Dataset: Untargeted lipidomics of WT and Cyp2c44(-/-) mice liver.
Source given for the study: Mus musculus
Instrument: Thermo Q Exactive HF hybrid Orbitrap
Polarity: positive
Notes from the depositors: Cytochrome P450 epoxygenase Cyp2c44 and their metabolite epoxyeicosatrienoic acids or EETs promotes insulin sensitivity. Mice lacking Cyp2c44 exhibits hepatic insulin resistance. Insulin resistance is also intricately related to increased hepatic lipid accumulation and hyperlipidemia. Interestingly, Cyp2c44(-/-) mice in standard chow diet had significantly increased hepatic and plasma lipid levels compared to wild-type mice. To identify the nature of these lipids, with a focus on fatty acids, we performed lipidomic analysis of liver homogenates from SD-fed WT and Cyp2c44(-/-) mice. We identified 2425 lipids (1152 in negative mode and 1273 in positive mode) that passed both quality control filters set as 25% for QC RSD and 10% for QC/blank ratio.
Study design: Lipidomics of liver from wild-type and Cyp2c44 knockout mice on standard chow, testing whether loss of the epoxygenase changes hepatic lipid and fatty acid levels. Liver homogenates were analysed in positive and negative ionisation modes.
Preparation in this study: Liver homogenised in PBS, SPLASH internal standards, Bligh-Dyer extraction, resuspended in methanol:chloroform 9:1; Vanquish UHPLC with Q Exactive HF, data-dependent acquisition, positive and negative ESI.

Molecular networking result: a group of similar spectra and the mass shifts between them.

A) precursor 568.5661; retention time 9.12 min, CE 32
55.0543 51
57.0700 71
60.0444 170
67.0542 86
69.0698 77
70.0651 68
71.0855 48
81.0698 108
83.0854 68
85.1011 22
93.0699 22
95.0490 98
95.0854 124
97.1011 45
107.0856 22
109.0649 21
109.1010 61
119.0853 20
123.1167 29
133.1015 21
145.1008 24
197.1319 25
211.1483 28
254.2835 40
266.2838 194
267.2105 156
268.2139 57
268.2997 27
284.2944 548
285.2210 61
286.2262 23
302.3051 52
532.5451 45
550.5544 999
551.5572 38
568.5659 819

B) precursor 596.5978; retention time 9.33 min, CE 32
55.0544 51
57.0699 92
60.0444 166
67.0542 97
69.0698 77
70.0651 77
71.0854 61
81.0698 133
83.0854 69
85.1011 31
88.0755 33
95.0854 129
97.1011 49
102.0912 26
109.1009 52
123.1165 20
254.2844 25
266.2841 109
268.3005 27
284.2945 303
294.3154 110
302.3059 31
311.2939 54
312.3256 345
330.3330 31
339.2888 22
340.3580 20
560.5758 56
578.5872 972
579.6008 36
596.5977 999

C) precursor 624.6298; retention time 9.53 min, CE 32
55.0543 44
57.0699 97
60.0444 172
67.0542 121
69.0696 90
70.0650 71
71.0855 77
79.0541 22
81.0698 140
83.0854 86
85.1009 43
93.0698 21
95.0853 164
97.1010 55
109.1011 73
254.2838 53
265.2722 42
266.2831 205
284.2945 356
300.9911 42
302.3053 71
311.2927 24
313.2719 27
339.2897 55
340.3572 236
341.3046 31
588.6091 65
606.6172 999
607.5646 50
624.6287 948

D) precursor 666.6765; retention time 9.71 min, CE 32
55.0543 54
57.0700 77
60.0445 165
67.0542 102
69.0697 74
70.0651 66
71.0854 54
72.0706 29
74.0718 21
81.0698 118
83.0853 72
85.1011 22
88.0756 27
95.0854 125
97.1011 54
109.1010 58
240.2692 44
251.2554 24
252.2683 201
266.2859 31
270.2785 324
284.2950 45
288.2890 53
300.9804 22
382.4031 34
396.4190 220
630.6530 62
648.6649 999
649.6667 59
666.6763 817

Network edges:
B to C: +28.0319, +C2H4
A to C: +56.0636, +C4H8
C to D: +42.0468, +C3H6

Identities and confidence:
C: Neutral losses: H2O (water) to 606.6172. [M+H]+ of C40H81NO3. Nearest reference: Cer 40:0;O2; the fit is partial.
B: Assigned ions: 578.5872 C38H76NO2+, 312.3256 C20H42NO+, 284.2945 C18H38NO+. Likely formula C38H77NO3 ([M+H]+, ion C38H78NO3+).
A: C36H73NO3, [M+H]+: Cer 36:0;O2 or an isomer (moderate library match).
D: Likely formula C43H87NO3 ([M+H]+, ion C43H88NO3+).
